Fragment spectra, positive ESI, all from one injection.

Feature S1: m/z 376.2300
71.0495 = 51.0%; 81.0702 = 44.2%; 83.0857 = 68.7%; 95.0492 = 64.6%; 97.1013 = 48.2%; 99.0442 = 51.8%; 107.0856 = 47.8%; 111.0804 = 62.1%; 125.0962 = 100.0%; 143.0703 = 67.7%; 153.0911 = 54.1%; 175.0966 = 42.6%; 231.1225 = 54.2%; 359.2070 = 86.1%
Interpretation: Ion C18H34NO7+, likely [M+NH4]+ of C18H30O7; structure open. Confidence 0.97. Retention time: 159 s.

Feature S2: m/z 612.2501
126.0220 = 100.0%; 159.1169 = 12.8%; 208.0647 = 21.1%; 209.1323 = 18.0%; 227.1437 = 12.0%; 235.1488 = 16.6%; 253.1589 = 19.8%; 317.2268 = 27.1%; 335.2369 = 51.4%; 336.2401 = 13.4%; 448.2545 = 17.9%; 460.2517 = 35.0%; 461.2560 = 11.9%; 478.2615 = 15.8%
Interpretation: Ion C26H46NO11S2+, likely [M+H]+ of C26H45NO11S2; structure open. Likely class: Steroids and steroid derivatives. Confidence 0.94. Retention time: 97 s.

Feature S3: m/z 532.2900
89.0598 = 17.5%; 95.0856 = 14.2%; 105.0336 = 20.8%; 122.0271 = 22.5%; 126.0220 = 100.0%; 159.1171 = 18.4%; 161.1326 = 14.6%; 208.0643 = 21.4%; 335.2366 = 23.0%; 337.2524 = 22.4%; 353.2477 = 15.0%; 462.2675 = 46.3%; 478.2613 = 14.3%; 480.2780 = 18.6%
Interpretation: Ion C26H46NO8S+, likely [M+H]+ of C26H45NO8S; structure open. Likely class: Steroids and steroid derivatives. Confidence 0.92. Retention time: 150 s.
Chance of each structure for C26H45NO8S [M+H]+: CC(CC(O)C(=O)NCCS(=O)(=O)O)C1CC(O)C2C3C(O)CC4CC(O)CCC4(C)C3CCC12C 9%; CC(CC(O)C(=O)NCCS(=O)(=O)O)C1CCC2C3C(O)C(O)C4CC(O)CCC4(C)C3CCC12C (in silico) 8%; not listed 83%

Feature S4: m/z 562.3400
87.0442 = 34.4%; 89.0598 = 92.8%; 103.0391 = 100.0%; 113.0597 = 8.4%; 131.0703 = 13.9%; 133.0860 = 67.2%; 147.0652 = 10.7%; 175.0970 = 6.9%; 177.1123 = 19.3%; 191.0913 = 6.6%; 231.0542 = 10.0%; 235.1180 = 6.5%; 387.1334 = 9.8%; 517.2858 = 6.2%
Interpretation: Ion C24H52NO13+, likely [M+NH4]+ of C24H48O13; structure open. Likely class: Carboxylic acids and derivatives. Confidence 0.98. Retention time: 122 s.
Chance of each structure for C24H48O13 [M+NH4]+: CCOC(=O)COCCOCCOCCOCCOCCOCCOCCOCCOCCOCCO (in silico) 19%; COC(=O)CCOCCOCCOCCOCCOCCOCCOCCOCCOCCOCCO 3%; not listed 78%

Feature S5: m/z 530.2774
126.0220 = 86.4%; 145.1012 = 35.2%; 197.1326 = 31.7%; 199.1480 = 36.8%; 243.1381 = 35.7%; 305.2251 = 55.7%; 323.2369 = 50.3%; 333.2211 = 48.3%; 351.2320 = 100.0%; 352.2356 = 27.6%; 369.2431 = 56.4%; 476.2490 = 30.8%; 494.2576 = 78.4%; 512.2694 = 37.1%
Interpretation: Ion C26H44NO8S+, likely [M+H]+ of C26H43NO8S; structure open. Likely class: Steroids and steroid derivatives. Confidence 0.98. Retention time: 119 s.
Chance of each structure for C26H43NO8S [M+H]+: CC(C=CC(=O)NCCS(=O)(=O)O)C1CCC2C3C(O)C(O)C4CC(O)CCC4(C)C3CC(O)C12C 7%; CC(CCC(=O)NCCS(=O)(=O)O)C1CCC2C3C(O)CC4CC(O)CCC4(C)C3C(O)C(=O)C12C (in silico) 3%; not listed 90%

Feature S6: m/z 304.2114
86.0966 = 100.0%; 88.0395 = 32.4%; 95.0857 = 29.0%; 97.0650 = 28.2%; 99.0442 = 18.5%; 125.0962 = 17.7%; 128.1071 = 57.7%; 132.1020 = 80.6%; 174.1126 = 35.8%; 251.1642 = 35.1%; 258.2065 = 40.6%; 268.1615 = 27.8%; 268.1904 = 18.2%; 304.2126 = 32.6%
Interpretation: Ion C15H30NO5+, likely [M+H]+ of C15H29NO5; structure open. Likely class: Carboxylic acids and derivatives. Confidence 0.97. Retention time: 136 s.

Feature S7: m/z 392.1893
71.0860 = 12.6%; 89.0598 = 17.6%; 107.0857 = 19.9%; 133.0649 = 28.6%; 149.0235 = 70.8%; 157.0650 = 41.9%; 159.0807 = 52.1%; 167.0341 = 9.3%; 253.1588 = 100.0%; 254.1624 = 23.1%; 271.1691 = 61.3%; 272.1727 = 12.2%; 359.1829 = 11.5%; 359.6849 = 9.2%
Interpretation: The ion is C21H30NO4S+. Likely class: Steroids and steroid derivatives. Confidence 0.96. Retention time: 132 s.

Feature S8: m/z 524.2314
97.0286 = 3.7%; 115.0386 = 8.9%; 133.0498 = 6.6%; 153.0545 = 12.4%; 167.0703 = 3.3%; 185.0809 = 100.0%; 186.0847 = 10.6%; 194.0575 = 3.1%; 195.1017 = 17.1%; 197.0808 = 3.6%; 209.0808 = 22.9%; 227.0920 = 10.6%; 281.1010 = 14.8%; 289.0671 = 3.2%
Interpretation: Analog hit: Kelampayoside A | COc1cc(OC2OC(COC3OCC(O)(CO)C3O)C(O)C(O)C2O)cc(OC)c1OC | [M+NH4]+ | delta +28.0313 | +C2H4. Ion C22H38NO13+, neutral C22H34O13. The link is tentative. Retention time: 102 s.

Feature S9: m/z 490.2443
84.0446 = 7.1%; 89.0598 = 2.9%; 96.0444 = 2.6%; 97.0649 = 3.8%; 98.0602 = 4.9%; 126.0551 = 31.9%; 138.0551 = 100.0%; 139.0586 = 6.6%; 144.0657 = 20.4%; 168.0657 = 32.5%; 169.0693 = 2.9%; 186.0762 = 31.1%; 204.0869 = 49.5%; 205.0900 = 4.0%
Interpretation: The ion is C26H36NO8+. Confidence 0.99. Retention time: 140 s.

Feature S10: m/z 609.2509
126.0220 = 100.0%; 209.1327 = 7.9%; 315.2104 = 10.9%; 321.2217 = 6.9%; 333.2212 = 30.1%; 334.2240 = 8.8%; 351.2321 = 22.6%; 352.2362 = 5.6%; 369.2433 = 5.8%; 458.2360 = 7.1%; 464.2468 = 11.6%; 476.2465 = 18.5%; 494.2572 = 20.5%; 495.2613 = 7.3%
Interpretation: Ion C26H45N2O10S2+, likely [M+NH4]+ of C26H41NO10S2; structure open. Likely class: Steroids and steroid derivatives. Confidence 0.93. Retention time: 120 s.

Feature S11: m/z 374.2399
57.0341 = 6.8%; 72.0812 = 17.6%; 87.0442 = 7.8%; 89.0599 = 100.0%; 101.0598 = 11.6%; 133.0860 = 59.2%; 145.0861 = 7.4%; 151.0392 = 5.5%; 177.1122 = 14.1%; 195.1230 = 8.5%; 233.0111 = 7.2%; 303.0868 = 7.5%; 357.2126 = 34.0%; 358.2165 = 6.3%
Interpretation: Ion C15H36NO9+, likely [M+NH4]+ of C15H32O9; structure open. Likely class: Glycerolipids. Confidence 0.95. Retention time: 98 s.
Chance of each structure for C15H32O9 [M+NH4]+: 1,3-bis[2-[2-(2-hydroxyethoxy)ethoxy]ethoxy]propan-2-ol, OCCOCCOCCOCC(O)COCCOCCOCCO 32%; OCCOCCOCC(COCCOCCO)OCCOCCO 7%; OCCOCCOCCOCCOCCOCCOCC(O)CO 4%; not listed 57%

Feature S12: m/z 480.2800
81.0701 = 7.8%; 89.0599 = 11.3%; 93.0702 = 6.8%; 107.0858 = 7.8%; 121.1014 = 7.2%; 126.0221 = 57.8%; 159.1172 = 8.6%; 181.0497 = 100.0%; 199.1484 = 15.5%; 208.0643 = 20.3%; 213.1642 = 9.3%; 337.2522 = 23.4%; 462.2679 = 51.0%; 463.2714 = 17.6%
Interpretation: Best ion formula, uncertain: C26H42NO5S+. Likely class: Steroids and steroid derivatives. Confidence 0.83. Retention time: 130 s.

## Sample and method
Organism: Homo sapiens
Instrument: Q Exactive
Method: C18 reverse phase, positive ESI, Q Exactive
Material: feces
Extract: ethanol-water (9:1)
Time: day 3
Accession: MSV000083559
